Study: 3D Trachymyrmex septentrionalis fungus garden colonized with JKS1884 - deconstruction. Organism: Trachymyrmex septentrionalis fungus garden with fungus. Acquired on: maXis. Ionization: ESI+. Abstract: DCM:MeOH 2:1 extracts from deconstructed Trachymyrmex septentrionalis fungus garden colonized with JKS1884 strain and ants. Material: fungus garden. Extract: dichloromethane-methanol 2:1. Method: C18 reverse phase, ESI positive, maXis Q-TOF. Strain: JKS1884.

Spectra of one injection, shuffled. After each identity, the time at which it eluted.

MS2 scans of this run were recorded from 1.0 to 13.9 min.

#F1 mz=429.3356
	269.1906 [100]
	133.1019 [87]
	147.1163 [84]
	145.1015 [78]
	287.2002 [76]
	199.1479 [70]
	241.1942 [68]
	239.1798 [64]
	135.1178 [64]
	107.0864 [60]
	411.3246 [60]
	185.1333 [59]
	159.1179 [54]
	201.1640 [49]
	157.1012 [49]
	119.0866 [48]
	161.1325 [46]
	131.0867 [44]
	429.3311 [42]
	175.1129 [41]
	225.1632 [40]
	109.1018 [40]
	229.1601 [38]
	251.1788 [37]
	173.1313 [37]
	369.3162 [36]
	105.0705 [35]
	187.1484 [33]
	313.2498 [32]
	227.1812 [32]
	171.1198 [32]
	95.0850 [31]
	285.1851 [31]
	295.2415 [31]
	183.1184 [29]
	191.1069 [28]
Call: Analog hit: a known compound | COC(=O)CCC(C)C1CC(O)C2C3C(O)CC4CC(O)CCC4(C)C3CCC12C | [M+H-2H2O]+ | delta +42.0470 | +C3H6. 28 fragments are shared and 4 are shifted. That gives C28H45O3+. The scaffold is a hypothesis. Eluted at 470 s.
Peak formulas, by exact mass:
95.0850 = C7H11+
105.0705 = C8H9+
107.0864 = C8H11+
109.1018 = C8H13+
119.0866 = C9H11+
131.0867 = C10H11+
133.1019 = C10H13+
135.1178 = C10H15+
145.1015 = C11H13+
147.1163 = C11H15+
157.1012 = C12H13+
159.1179 = C12H15+
161.1325 = C12H17+
175.1129 = C12H15O+
185.1333 = C14H17+
187.1484 = C14H19+
199.1479 = C15H19+
201.1640 = C15H21+
225.1632 = C17H21+
229.1601 = C16H21O+
239.1798 = C18H23+ (C10H22O3 lost)
241.1942 = C18H25+ (C10H20O3 lost)
269.1906 = C19H25O+ (C9H20O2 lost)
411.3246 = C28H43O2+ (H2O lost)

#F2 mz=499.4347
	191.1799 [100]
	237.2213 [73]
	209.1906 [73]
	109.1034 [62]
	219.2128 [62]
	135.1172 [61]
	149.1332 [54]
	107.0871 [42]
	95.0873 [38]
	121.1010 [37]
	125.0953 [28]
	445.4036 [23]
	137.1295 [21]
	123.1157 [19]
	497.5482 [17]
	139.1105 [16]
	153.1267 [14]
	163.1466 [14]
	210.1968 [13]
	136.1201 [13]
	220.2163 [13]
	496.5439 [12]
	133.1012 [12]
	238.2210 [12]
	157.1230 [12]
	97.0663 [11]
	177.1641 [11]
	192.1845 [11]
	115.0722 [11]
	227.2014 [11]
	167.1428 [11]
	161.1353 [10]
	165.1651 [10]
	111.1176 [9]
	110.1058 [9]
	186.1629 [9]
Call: Likely formula C30H58O5 ([M+H]+, ion C30H59O5+). Eluted at 498 s.
Peak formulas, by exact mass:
111.1176 = C8H15+
121.1010 = C9H13+
125.0953 = C8H13O+
133.1012 = C10H13+
135.1172 = C10H15+
149.1332 = C11H17+
153.1267 = C10H17O+
157.1230 = C9H17O2+
167.1428 = C11H19O+
177.1641 = C13H21+
191.1799 = C14H23+
209.1906 = C14H25O+
227.2014 = C14H27O2+
237.2213 = C16H29O+
445.4036 = C30H53O2+ (3 H2O lost)

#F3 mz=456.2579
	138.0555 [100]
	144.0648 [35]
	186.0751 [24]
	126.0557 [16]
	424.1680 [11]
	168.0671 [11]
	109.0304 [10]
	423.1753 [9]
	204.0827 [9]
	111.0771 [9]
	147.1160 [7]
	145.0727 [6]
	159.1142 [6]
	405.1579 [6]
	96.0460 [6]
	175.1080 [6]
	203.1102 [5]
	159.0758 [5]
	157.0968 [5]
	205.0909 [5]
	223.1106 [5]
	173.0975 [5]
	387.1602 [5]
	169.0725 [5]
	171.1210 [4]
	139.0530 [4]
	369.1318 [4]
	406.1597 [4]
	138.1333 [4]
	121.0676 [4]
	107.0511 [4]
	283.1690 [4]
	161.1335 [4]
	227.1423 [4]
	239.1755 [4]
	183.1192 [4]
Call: Ion formula C23H38NO8+; adduct and structure open. Eluted at 274 s.
Peak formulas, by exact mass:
126.0557 = C6H8NO2+
138.0555 = C7H8NO2+
144.0648 = C6H10NO3+

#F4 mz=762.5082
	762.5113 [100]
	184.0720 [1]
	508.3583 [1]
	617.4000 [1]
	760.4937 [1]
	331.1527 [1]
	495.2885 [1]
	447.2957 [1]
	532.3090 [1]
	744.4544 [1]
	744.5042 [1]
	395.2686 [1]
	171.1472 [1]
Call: Formula only (level 4): ion C43H73NO8P+; adduct uncertain. Eluted at 351 s.
Peak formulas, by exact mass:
395.2686 = C22H37NO5+•
495.2885 = C27H44O6P+
508.3583 = C29H51NO4P+
617.4000 = C36H58O6P+ (C7H15NO2 lost)
762.5113 = C43H73NO8P+ precursor

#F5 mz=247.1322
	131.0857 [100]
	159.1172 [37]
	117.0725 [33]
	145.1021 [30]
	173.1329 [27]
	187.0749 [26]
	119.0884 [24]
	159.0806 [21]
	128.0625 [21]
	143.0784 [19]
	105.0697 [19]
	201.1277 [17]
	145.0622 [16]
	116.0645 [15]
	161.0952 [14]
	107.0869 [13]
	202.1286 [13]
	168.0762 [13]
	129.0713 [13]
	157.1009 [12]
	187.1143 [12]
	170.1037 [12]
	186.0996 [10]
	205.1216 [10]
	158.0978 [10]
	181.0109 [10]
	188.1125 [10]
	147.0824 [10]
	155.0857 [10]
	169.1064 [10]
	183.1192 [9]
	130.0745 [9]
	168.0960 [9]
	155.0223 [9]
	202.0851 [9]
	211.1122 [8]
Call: Ion formula C15H19O3+; adduct and structure open. Eluted at 240 s.
Peak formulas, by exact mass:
105.0697 = C8H9+ (C7H10O3 lost)
128.0625 = C10H8+•
131.0857 = C10H11+ (C5H8O3 lost)
145.1021 = C11H13+ (C4H6O3 lost)
155.0857 = C12H11+ (C3H8O3 lost)
157.1009 = C12H13+ (C3H6O3 lost)
159.0806 = C11H11O+ (C4H8O2 lost)
159.1172 = C12H15+ (C3H4O3 lost)
173.1329 = C13H17+ (C2H2O3 lost)
187.0749 = C12H11O2+ (C3H8O lost)
201.1277 = C14H17O+ (CH2O2 lost)
205.1216 = C13H17O2+ (C2H2O lost)
211.1122 = C15H15O+ (2 H2O lost)

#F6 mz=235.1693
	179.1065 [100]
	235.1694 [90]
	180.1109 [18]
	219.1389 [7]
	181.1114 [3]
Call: [M+H]+ of C15H22O2: 3,5-Ditert-butyl-4-hydroxybenzaldehyde, CC(C)(C)c1cc(C=O)cc(C(C)(C)C)c1O. Eluted at 363 s.
Structure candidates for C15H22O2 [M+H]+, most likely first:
3,5-Ditert-butyl-4-hydroxybenzaldehyde, CC(C)(C)c1cc(C=O)cc(C(C)(C)C)c1O, p=0.91
3,5-Di-tert-butylsalicylaldehyde, CC(C)(C)c1cc(C=O)c(O)c(C(C)(C)C)c1, p=0.05
not listed, p=0.04
Peak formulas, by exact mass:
179.1065 = C11H15O2+ (C4H8 lost)
219.1389 = C14H19O2+ (CH4 lost)
235.1694 = C15H23O2+ precursor

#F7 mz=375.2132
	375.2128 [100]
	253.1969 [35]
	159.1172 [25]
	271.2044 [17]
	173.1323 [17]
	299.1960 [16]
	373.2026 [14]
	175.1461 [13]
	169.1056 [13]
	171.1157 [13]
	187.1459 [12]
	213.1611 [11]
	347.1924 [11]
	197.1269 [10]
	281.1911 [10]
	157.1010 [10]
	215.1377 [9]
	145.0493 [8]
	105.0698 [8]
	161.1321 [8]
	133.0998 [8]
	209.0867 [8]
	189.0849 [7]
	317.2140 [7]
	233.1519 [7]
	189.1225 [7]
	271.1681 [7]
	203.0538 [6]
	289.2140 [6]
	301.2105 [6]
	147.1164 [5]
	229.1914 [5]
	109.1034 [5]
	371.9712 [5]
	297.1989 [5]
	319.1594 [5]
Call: Ion formula C20H32NaO5+; adduct and structure open. Eluted at 271 s.
Peak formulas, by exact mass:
105.0698 = C8H9+
145.0493 = C6H9O4+
147.1164 = C11H15+
157.1010 = C12H13+
159.1172 = C12H15+
161.1321 = C12H17+
173.1323 = C13H17+
233.1519 = C13H22NaO2+ (C7H10O3 lost)
253.1969 = C19H25+ (CH7NaO5 lost)
271.2044 = C17H28NaO+ (C3H4O4 lost)
281.1911 = C20H25O+ (H7NaO4 lost)
289.2140 = C17H30NaO2+ (C3H2O3 lost)
375.2128 = C20H32NaO5+ precursor

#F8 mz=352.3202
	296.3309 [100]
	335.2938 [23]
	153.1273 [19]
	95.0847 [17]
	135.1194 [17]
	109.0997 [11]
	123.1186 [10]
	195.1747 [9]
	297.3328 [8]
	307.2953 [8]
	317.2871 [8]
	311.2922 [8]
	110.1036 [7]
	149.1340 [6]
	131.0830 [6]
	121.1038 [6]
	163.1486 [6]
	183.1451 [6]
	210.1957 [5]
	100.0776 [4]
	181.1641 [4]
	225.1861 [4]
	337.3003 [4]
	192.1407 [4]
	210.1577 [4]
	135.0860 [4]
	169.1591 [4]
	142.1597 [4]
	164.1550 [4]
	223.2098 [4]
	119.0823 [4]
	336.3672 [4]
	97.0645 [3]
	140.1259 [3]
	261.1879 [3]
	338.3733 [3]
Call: Ion formula C22H42NO2+; adduct and structure open. Eluted at 426 s.
Peak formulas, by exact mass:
95.0847 = C7H11+
153.1273 = C10H17O+ (C12H25NO lost)
163.1486 = C12H19+ (C10H23NO2 lost)
195.1747 = C13H23O+ (C9H19NO lost)
225.1861 = C14H25O2+ (C8H17N lost)
296.3309 = C20H42N+ (C2O2 lost)
335.2938 = C22H39O2+ (NH3 lost)

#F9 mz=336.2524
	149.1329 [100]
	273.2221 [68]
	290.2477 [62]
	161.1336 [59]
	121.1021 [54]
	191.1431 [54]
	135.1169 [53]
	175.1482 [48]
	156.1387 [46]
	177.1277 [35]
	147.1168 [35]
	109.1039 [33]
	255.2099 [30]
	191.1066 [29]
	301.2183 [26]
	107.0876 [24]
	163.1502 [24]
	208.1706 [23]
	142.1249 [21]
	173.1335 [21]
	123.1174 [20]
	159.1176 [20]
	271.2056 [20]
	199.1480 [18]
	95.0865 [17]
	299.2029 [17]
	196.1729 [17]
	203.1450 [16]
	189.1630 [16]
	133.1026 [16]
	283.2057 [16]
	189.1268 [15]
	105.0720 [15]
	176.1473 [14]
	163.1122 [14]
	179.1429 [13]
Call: Likely formula C20H33NO3 ([M+H]+, ion C20H34NO3+). Eluted at 298 s.
Peak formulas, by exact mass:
95.0865 = C7H11+
121.1021 = C9H13+
123.1174 = C9H15+
135.1169 = C10H15+
147.1168 = C11H15+ (C9H19NO3 lost)
149.1329 = C11H17+ (C9H17NO3 lost)
156.1387 = C9H18NO+ (C11H16O2 lost)
159.1176 = C12H15+ (C8H19NO3 lost)
161.1336 = C12H17+ (C8H17NO3 lost)
163.1122 = C11H15O+ (C9H19NO2 lost)
173.1335 = C13H17+ (C7H17NO3 lost)
175.1482 = C13H19+ (C7H15NO3 lost)
177.1277 = C12H17O+ (C8H17NO2 lost)
179.1429 = C12H19O+ (C8H15NO2 lost)
189.1268 = C13H17O+ (C7H17NO2 lost)
189.1630 = C14H21+ (C6H13NO3 lost)
191.1066 = C12H15O2+ (C8H19NO lost)
191.1431 = C13H19O+ (C7H15NO2 lost)
208.1706 = C13H22NO+ (C7H12O2 lost)
255.2099 = C19H27+ (CH7NO3 lost)
271.2056 = C19H27O+ (CH7NO2 lost)
273.2221 = C19H29O+ (CH5NO2 lost)
283.2057 = C20H27O+ (2 H2O + NH3 lost)
290.2477 = C19H32NO+ (CH2O2 lost)
301.2183 = C20H29O2+ (H2O + NH3 lost)

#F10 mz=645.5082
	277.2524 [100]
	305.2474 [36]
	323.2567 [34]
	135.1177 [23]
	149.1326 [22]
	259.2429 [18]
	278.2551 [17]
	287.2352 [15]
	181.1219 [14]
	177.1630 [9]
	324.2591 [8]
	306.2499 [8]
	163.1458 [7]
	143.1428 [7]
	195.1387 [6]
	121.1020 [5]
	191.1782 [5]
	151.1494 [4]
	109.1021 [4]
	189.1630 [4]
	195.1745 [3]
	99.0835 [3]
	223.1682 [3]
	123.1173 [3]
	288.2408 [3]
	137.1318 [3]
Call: Ion formula C40H69O6+; adduct and structure open. Eluted at 345 s.
Peak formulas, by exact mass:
121.1020 = C9H13+
135.1177 = C10H15+
143.1428 = C9H19O+
149.1326 = C11H17+
177.1630 = C13H21+
181.1219 = C11H17O2+
195.1387 = C12H19O2+
259.2429 = C19H31+
277.2524 = C19H33O+
305.2474 = C20H33O2+
323.2567 = C20H35O3+
